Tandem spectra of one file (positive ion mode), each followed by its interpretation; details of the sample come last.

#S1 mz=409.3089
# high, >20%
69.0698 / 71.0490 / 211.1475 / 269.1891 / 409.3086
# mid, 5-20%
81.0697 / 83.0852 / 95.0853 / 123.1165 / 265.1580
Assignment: Fragments: 71.0490 C4H7O+, 69.0698 C5H9+. The ion is C28H41O2+. Class: Steroids and steroid derivatives. RT 489 s.

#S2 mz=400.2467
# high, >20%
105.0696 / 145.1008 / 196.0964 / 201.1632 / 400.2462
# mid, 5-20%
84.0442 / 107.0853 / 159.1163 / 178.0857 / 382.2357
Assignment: Losses: H2O (water) to 382.2357. Tentative: Altersetin (C24H33NO4, [M+H]+), CC=CC=CC1C=CC2CC(C)CCC2C1(C)C(O)=C1C(=O)C(C(C)O)N=C1O, or a close isomer. Ambiguous: CC=CC=CC1C=CC2CC(C)CCC2C1(C)C(=O)c1c(O)[nH]c(C(C)O)c1O fits too. Belongs to Organoheterocyclic compounds / Pyrrolines. RT 490 s.

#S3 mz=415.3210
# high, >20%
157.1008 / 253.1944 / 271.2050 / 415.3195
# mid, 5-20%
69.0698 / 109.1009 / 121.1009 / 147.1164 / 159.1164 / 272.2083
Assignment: [M+H]+ of C27H42O3. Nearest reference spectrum diosgenin, CC1CCC2(OC1)OC1CC3C4CC=C5CC(O)CCC5(C)C4CCC3(C)C1C2C; the fit is partial, so an isomer is as likely. (Lipids and lipid-like molecules / Prenol lipids). RT 493 s.

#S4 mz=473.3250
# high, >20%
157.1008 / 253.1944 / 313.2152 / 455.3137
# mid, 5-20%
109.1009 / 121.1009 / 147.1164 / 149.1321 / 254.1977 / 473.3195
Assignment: Fragments: 455.3137 C29H43O4+, 313.2152 C21H29O2+, 253.1944 C19H25+, 157.1008 C12H13+. The ion is C29H45O5+. RT 494 s.

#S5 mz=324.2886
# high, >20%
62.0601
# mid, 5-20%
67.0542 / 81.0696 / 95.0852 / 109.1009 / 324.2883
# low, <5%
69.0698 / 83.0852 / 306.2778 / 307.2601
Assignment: Lipid NAE 18:2 (C20H37NO2, [M+H]+); chains and positions are not fixed. RT 498 s.

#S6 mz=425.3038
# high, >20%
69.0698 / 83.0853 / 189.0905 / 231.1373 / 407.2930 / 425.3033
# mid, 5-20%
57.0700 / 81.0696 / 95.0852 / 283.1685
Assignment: The ion is C28H41O3+. RT 499 s.

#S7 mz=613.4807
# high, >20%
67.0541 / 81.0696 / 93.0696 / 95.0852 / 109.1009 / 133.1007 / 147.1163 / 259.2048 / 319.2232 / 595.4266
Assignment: Main product ions: 133.1007 C10H13+, 109.1009 C8H13+, 95.0852 C7H11+, 93.0696 C7H9+, 81.0696 C6H9+, 67.0541 C5H7+. The ion is C39H65O5+. Class: Glycerolipids. RT 500 s.

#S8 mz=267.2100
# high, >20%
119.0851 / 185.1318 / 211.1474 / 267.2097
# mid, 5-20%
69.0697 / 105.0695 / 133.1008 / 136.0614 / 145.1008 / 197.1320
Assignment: The ion is C20H27+. RT 500 s.

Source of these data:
Sample origin: Alternaria
Instrument: Q Exactive
Preparation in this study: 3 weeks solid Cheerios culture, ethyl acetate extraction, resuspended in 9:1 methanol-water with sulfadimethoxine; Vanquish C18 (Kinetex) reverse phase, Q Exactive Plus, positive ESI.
Material: fungal culture extract
Extract: ethyl acetate
Method: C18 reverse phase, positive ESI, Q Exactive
Time: 3 weeks
Project: Chemical and Genetic Fungal Diversity
MassIVE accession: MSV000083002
